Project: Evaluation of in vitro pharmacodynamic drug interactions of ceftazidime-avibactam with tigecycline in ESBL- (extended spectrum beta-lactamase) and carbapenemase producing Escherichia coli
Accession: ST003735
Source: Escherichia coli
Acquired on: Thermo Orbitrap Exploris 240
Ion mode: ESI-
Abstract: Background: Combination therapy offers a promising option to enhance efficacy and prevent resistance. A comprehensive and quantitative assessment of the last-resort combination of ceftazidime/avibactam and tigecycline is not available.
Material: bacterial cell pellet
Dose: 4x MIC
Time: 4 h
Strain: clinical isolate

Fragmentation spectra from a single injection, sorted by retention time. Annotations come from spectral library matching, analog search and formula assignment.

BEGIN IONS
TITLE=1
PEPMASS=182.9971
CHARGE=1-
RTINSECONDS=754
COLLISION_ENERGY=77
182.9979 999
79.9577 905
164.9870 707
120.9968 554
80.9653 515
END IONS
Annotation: Composition C4H7O6S-; not identified further. (p = 1.00).
Peaks: 182.9979 C4H7O6S- (precursor); 164.9870 C4H5O5S- loss of H2O; 120.9968 C3H5O3S- loss of CH2O3; 80.9653 HO3S-

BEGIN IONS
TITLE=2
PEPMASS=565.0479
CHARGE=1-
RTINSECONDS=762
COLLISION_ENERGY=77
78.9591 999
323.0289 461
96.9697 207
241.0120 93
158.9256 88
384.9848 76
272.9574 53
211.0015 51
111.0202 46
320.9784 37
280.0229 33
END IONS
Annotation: Level 2: Uridine diphosphate glucose | C15H24N2O17P2 | [M-H]- | O=c1ccn(C2OC(COP(=O)(O)OP(=O)(O)OC3OC(CO)C(O)C(O)C3O)C(O)C2O)c(=O)[nH]1 Isomers are not excluded. Class: Nucleosides, nucleotides, and analogues / Pyrimidine nucleotides.
Peaks: 384.9848 C9H11N2O11P2-; 323.0289 C9H12N2O9P-; 320.9784 C6H11O11P2-; 280.0229 C8H11NO8P-; 272.9574 C5H7O9P2-; 241.0120 C6H10O8P-; 211.0015 C5H8O7P-; 111.0202 C4H3N2O2-; 96.9697 H2O4P-; 78.9591 O3P-

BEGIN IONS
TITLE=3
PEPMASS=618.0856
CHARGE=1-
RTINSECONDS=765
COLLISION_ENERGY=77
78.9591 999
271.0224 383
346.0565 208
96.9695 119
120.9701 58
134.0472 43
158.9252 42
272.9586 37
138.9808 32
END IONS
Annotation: Composition C17H26N5O16P2-; not identified further. Class: Purine nucleotides. (p = 1.00).
Peaks: 134.0472 C5H4N5-; 120.9701 C2H2O4P-; 96.9695 H2O4P-; 78.9591 O3P-

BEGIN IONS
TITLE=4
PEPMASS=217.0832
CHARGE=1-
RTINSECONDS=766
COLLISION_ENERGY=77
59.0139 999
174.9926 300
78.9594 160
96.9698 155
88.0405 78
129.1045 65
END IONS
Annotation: Ion C8H13N2O5-, likely [M-H]- of C8H14N2O5; structure open. Class: Carboxylic acids and derivatives. (p = 0.92).
Chance of each structure for C8H14N2O5 [M-H]-: Alanine glutamate, CC(N)C(=O)NC(CCC(=O)O)C(=O)O 0.22; CC(=O)OCC(NC(=O)C(C)N)C(=O)O (in silico) 0.13; other 0.65
Peaks: 88.0405 C3H6NO2-; 59.0139 C2H3O2-

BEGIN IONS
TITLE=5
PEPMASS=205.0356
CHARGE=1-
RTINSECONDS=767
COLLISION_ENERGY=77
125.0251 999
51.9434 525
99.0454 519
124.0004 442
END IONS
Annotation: Composition C7H9O7-; not identified further. (p = 0.96).
Peaks: 125.0251 C6H5O3- loss of CH4O4; 99.0454 C5H7O2-

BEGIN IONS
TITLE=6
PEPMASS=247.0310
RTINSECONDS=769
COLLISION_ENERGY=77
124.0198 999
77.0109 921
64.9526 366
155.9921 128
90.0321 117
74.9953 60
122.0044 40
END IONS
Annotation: No confident match or formula.

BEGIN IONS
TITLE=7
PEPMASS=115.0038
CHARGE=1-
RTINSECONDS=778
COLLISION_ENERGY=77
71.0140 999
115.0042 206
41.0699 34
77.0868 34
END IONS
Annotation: Ion C4H3O4-, likely [M-H]- of C4H4O4; structure open. (p = 0.91).
Chance of each structure for C4H4O4 [M-H]-: Fumaric acid, O=C(O)C=CC(=O)O 0.41; 2-oxooxetane-3-carboxylic acid, O=C(O)C1COC1=O 0.10; 3-hydroxy-4-oxobut-2-enoic acid, O=CC(O)=CC(=O)O 0.06; other 0.43
Peaks: 115.0042 C4H3O4- (precursor); 71.0140 C3H3O2- loss of CO2

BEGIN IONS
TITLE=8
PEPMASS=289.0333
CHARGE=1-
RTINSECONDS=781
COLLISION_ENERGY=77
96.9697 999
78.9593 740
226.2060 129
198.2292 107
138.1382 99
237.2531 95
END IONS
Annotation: Ion C7H14O10P-, likely [M-H]- of C7H15O10P; structure open. (p = 0.97).
Chance of each structure: glycero-manno-heptose 7-phosphate, O=P(O)(O)OCC(O)C1OC(O)C(O)C(O)C1O as [M-H]- 0.44; Sedoheptulose 7-phosphate, O=C(CO)C(O)C(O)C(O)C(O)COP(=O)(O)O as [M-H]- 0.05; glycero-manno-heptose 1-phosphate, O=P(O)(O)OC1OC(C(O)CO)C(O)C(O)C1O as [M-H]- 0.05; Ribulose 5-phosphate, O=C(CO)C(O)C(O)COP(=O)(O)O as [M+CH3COO]- 0.03; other 0.43
Peaks: 96.9697 H2O4P-; 78.9593 O3P-

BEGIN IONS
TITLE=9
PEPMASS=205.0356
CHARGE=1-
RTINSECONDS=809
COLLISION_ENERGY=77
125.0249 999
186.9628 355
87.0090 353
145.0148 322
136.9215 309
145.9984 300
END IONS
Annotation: Composition C7H9O7-; not identified further. (p = 0.93).
Peaks: 145.0148 C5H5O5- loss of C2H4O2; 125.0249 C6H5O3- loss of CH4O4; 87.0090 C3H3O3-

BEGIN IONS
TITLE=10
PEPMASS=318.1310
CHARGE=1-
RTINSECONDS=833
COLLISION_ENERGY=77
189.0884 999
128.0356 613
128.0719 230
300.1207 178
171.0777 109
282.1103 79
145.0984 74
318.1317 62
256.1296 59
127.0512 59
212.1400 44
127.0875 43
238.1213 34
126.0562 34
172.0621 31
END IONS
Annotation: Composition C12H20N3O7-; not identified further. Class: Carboxylic acids and derivatives. (p = 1.00).
Peaks: 318.1317 C12H20N3O7- (precursor); 300.1207 C12H18N3O6- loss of H2O; 282.1103 C12H16N3O5- loss of 2 H2O; 256.1296 C11H18N3O4- loss of CH2O3; 212.1400 C10H18N3O2-; 189.0884 C7H13N2O4-; 171.0777 C7H11N2O3-; 145.0984 C6H13N2O2-; 128.0719 C6H10NO2-; 128.0356 C5H6NO3-; 127.0875 C6H11N2O-; 127.0512 C5H7N2O2-

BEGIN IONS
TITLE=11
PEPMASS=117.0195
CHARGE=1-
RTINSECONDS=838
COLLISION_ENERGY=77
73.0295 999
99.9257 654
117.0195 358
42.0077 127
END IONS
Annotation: Composition C4H5O4-; not identified further. (p = 1.00).
Peaks: 117.0195 C4H5O4- (precursor); 73.0295 C3H5O2- loss of CO2

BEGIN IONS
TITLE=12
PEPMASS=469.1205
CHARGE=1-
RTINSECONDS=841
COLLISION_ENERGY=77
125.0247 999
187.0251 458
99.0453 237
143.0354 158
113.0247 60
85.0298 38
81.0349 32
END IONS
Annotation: Tentative composition C17H25O15-. Class: Organooxygen compounds. (p = 0.81).
Peaks: 187.0251 C7H7O6-; 143.0354 C6H7O4-; 125.0247 C6H5O3-; 113.0247 C5H5O3-; 99.0453 C5H7O2-

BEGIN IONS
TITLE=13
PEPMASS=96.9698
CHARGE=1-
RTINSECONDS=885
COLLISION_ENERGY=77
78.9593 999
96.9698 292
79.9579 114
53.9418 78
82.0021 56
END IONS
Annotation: Composition H2O4P-; not identified further. Possibly formed in the source. (p = 0.98).
Peaks: 96.9698 H2O4P- (precursor); 78.9593 O3P- loss of H2O

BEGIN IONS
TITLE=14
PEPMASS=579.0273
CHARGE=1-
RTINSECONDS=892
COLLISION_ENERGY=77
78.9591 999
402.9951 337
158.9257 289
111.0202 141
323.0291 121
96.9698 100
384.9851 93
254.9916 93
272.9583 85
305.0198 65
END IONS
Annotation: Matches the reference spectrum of Uridine 5'-diphosphoglucuronic acid. Formula C15H22N2O18P2, ion [M-H]-, structure O=C(O)C1OC(OP(=O)(O)OP(=O)(O)OCC2OC(n3ccc(O)nc3=O)C(O)C2O)C(O)C(O)C1O. A positional isomer or stereoisomer could give the same spectrum. (Pyrimidine nucleotides).
Peaks: 402.9951 C9H13N2O12P2-; 323.0291 C9H12N2O9P-; 305.0198 C7H15O9P2-; 254.9916 C6H8O9P-; 111.0202 C4H3N2O2-; 96.9698 H2O4P-; 78.9591 O3P-

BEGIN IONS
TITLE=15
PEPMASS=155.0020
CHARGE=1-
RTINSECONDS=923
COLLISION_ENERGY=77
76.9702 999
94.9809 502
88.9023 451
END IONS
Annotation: Composition C3H7O5S-; not identified further. (p = 0.98).
Peaks: 94.9809 CH3O3S- loss of C2H4O2; 76.9702 CHO2S- loss of C2H6O3

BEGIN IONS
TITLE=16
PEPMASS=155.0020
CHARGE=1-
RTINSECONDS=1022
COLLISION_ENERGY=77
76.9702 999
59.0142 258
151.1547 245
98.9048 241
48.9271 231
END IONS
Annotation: Composition C3H7O5S-; not identified further. (p = 0.90).
Peaks: 76.9702 CHO2S- loss of C2H6O3; 59.0142 C2H3O2- loss of CH4O3S

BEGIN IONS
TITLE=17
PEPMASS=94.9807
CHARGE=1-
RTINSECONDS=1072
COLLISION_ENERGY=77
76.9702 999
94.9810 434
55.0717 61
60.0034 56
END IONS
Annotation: Composition CH3O3S-; not identified further. (p = 0.92).
Chance of each structure for CH4O3S [M-H]-: C=S(=O)(O)O 0.08; Methanesulfonic acid, CS(=O)(=O)O 0.06; other 0.86
Peaks: 94.9810 CH3O3S- (precursor); 76.9702 CHO2S- loss of H2O

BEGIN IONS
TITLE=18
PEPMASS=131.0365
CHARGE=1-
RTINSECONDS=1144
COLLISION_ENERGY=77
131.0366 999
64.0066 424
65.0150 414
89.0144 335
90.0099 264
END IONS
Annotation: Composition C6H3N4-; not identified further. Class: Organonitrogen compounds. (p = 1.00).
Peaks: 131.0366 C6H3N4- (precursor); 90.0099 C4N3- loss of C2H3N; 65.0150 C3HN2- loss of C3H2N2; 64.0066 C3N2-•

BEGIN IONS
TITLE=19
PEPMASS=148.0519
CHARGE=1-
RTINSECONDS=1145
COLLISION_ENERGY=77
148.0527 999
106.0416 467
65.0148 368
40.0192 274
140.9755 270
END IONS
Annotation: Ion C7H6N3O-, likely [M-H]- of C7H7N3O; structure open. (p = 0.90).
Chance of each structure for C7H7N3O [M-H]-: 1-(5H-imidazo[1,2-b]pyrazol-6-yl)ethanone, CC(=O)c1cc2nccn2[nH]1 0.11; 7-methyl-8H-imidazo[1,2-a]pyrimidin-5-one, Cc1cc(=O)n2ccnc2[nH]1 0.06; 1-(2-oxopropyl)pyrazole-4-carbonitrile, CC(=O)Cn1cc(C#N)cn1 0.05; other 0.78
Peaks: 148.0527 C7H6N3O- (precursor); 106.0416 C5H4N3- loss of C2H2O; 65.0148 C3HN2- loss of C4H5NO; 40.0192 C2H2N-

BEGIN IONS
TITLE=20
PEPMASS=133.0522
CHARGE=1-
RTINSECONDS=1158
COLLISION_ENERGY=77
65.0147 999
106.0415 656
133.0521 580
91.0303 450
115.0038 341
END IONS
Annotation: Composition C6H5N4-; not identified further. (p = 1.00).
Peaks: 133.0521 C6H5N4- (precursor); 106.0415 C5H4N3- loss of HCN; 91.0303 C5H3N2- loss of CH2N2; 65.0147 C3HN2- loss of C3H4N2

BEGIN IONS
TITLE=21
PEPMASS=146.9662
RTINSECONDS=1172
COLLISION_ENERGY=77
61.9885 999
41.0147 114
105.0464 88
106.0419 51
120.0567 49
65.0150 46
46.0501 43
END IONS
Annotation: No annotation.

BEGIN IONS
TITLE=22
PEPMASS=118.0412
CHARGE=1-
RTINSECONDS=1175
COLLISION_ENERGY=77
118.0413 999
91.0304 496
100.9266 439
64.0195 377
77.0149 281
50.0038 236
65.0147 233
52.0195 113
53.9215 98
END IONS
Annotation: Ion C6H4N3-, likely [M-H]- of C6H5N3; structure open. (p = 0.98).
Chance of each structure for C6H5N3 [M-H]-: 5H-pyrrolo[2,3-b]pyrazine, c1cnc2[nH]ccc2n1 0.07; propane-1,1,3-tricarbonitrile, N#CCCC(C#N)C#N 0.05; Pyrazolopyrimidine, c1cnc2ccnn2c1 0.03; other 0.85
Peaks: 118.0413 C6H4N3- (precursor); 91.0304 C5H3N2- loss of HCN; 77.0149 C4HN2- loss of C2H3N; 65.0147 C3HN2- loss of C3H3N; 64.0195 C4H2N- loss of C2H2N2; 52.0195 C3H2N- loss of C3H2N2; 50.0038 C3N- loss of C3H4N2

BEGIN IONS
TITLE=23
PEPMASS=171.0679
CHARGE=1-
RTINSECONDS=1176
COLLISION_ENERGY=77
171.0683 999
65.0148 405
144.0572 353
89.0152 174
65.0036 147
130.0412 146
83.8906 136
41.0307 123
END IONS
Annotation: Composition C9H7N4-; not identified further. (p = 0.99).
Peaks: 171.0683 C9H7N4- (precursor); 144.0572 C8H6N3- loss of HCN; 130.0412 C7H4N3- loss of C2H3N; 65.0148 C3HN2-

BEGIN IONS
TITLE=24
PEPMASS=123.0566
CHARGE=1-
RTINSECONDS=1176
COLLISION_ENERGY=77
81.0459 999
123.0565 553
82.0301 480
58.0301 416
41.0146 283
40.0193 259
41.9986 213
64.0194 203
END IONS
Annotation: Composition C6H7N2O-; not identified further. (p = 1.00).
Peaks: 123.0565 C6H7N2O- (precursor); 82.0301 C4H4NO- loss of C2H3N; 81.0459 C4H5N2- loss of C2H2O; 64.0194 C4H2N- loss of C2H5NO; 58.0301 C2H4NO- loss of C4H3N; 41.9986 CNO- loss of C5H7N; 40.0193 C2H2N- loss of C4H5NO

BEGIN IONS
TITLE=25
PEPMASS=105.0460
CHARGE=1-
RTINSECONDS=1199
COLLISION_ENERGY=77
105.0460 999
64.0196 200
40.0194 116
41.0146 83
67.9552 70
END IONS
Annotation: Composition C6H5N2-; not identified further. (p = 0.98).
Peaks: 105.0460 C6H5N2- (precursor); 64.0196 C4H2N- loss of C2H3N; 40.0194 C2H2N- loss of C4H3N
